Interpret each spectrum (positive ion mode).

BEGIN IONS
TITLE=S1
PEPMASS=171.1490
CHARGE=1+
171.1490 999 C9H19N2O+ (precursor)
89.0708 678 C3H9N2O+ (loss of C6H10)
72.0443 376 C3H6NO+ (loss of C6H13N)
130.0498 253
84.0443 152 C4H6NO+ (loss of C5H13N)
83.0854 107 C6H11+ (loss of C3H8N2O)
130.1588 33
148.9769 30
55.0544 26
100.1119 20
153.0904 19
109.1012 18
131.0528 16
90.0742 14
107.0855 14
125.0962 14
END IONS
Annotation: Ion C9H19N2O+, likely [M+H]+ of C9H18N2O; structure open. Confidence 0.92. Elutes at 7.7 min.
Structure candidates for C9H18N2O [M+H]+, most likely first: 3-Cyclohexyl-1,1-dimethylurea, CN(C)C(=O)NC1CCCCC1 (14%) | not listed (86%)

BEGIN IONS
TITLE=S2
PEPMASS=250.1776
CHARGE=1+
250.1779 999 C13H25NNaO2+ (precursor)
59.0494 89 C3H7O+
57.0702 43 C4H9+
125.0904 30
193.1223 29
95.0853 23 C7H11+
121.1009 20 C9H13+
81.0699 19 C6H9+
109.1011 17 C8H13+
163.1130 16
99.0439 15 C5H7O2+
173.0965 15
233.1190 14
135.0802 13 C9H11O+
149.0966 13 C10H13O+
124.0862 13
209.1529 13 C13H21O2+ (loss of H4NNa)
107.0858 12 C8H11+
END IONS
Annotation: The ion is C13H25NNaO2+. This ion alone may not settle the call. Confidence 0.98. Elutes at 7.5 min.

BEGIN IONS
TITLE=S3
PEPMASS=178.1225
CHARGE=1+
178.1223 999 C11H16NO+ (precursor)
119.0490 405 C8H7O+ (loss of C3H9N)
58.0653 154 C3H8N+
147.0438 138
161.0594 102
91.0541 72 C7H7+ (loss of C4H9NO)
88.0215 60
155.9745 59
55.0181 50 C3H3O+
133.0648 30 C9H9O+ (loss of C2H7N)
120.0522 25
160.0747 24
105.0695 23 C8H9+ (loss of C3H7NO)
73.0284 20
138.0548 17
137.0595 16
59.0732 14
133.1012 13
END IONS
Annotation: The ion is C11H16NO+. Confidence 0.94. Elutes at 7.6 min.
Structure candidates for C11H16NO [M]+, most likely first: trimethyl(phenacyl)azanium, C[N+](C)(C)CC(=O)c1ccccc1 (29%) | (2-formylphenyl)methyl-trimethylazanium, C[N+](C)(C)Cc1ccccc1C=O (6%) | not listed (65%)

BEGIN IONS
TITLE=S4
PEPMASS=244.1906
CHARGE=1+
226.1799 999 C13H24NO2+ (loss of H2O)
180.1741 264 C12H22N+ (loss of CH2O2 + H2O)
163.1478 181 C12H19+ (loss of CH7NO3)
81.0698 115 C6H9+
83.0855 93 C6H11+
181.1586 87 C12H21O+ (loss of CH5NO2)
97.1011 83 C7H13+
95.0855 71 C7H11+
121.1011 69 C9H13+
227.1837 58
107.0857 53 C8H11+
67.0544 46 C5H7+
57.0702 45 C4H9+
62.0602 45 C2H8NO+
180.9548 28
69.0699 27
123.0806 27
173.1327 27
END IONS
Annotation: Ion C13H26NO3+, likely [M+H]+ of C13H25NO3; structure open. Confidence 0.97. Elutes at 7.8 min.
Structure candidates for C13H25NO3 [M+H]+, most likely first: 13-amino-13-oxotridecanoic acid, NC(=O)CCCCCCCCCCCC(=O)O (in silico) (21%) | not listed (79%)

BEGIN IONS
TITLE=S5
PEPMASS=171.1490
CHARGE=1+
171.1489 999 C9H19N2O+ (precursor)
89.0708 615 C3H9N2O+ (loss of C6H10)
72.0443 335 C3H6NO+ (loss of C6H13N)
130.0498 258
84.0443 152 C4H6NO+ (loss of C5H13N)
83.0854 75 C6H11+ (loss of C3H8N2O)
148.9768 35
55.0545 24
130.1588 23
100.1119 21
125.0960 17
107.0854 16
153.0910 15
131.0529 14
90.0742 13
109.1012 13
END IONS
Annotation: Ion C9H19N2O+, likely [M+H]+ of C9H18N2O; structure open. Confidence 0.92. Elutes at 7.5 min.
Structure candidates for C9H18N2O [M+H]+, most likely first: 3-Cyclohexyl-1,1-dimethylurea, CN(C)C(=O)NC1CCCCC1 (14%) | not listed (86%)

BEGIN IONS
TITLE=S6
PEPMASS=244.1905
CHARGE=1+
226.1798 999 C13H24NO2+ (loss of H2O)
180.1745 208 C12H22N+ (loss of CH2O2 + H2O)
163.1480 140 C12H19+ (loss of CH7NO3)
83.0854 95 C6H11+
81.0699 92 C6H9+
95.0854 86 C7H11+
97.1011 78 C7H13+
181.1585 74 C12H21O+ (loss of CH5NO2)
107.0855 63 C8H11+
121.1008 62 C9H13+
180.9545 33
67.0544 33
173.1321 33
111.0803 30
208.1699 27
227.1832 24
198.1854 23
203.9712 21
END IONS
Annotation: Ion C13H26NO3+, likely [M+H]+ of C13H25NO3; structure open. Confidence 0.97. Elutes at 7.6 min.
Structure candidates for C13H25NO3 [M+H]+, most likely first: 13-amino-13-oxotridecanoic acid, NC(=O)CCCCCCCCCCCC(=O)O (in silico) (21%) | not listed (79%)

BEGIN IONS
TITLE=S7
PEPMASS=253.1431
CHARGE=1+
95.0855 999 C7H11+
109.1012 786 C8H13+
89.0597 495
81.0698 438 C6H9+
99.0440 437 C5H7O2+
87.0438 424 C4H7O2+
107.0857 416 C8H11+
135.1167 394 C10H15+
235.1694 344
119.0857 339 C9H11+
109.0649 334 C7H9O+
97.0648 313 C6H9O+
121.1013 310 C9H13+
69.0699 301 C5H9+
57.0703 295 C4H9+
235.1320 263 C14H19O3+ (loss of H2O)
83.0856 260 C6H11+
217.1939 244
END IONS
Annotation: The ion is C14H21O4+. Confidence 0.97. Elutes at 7.6 min.

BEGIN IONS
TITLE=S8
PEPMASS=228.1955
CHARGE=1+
95.0854 999 C7H11+
109.1010 656 C8H13+
175.1479 627 C13H19+ (loss of 2 H2O + NH3)
163.9646 529
186.9808 419
83.0854 409 C6H11+
81.0698 401 C6H9+
119.9750 364
193.1585 276 C13H21O+ (loss of H2O + NH3)
97.1011 258 C7H13+
116.9515 257
67.0542 256 C5H7+
117.9593 207
133.1009 190 C10H13+ (loss of C3H13NO2)
142.9911 187
69.0699 184 C5H9+
134.9620 182
100.1119 180 C6H14N+
END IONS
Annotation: The ion is C13H26NO2+. Confidence 0.99. Elutes at 7.6 min.

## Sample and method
Acquired on: Q Exactive
Run type: blank
Method: C18 positive ESI Q Exactive Plus
Project: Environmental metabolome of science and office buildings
Tags: built environment
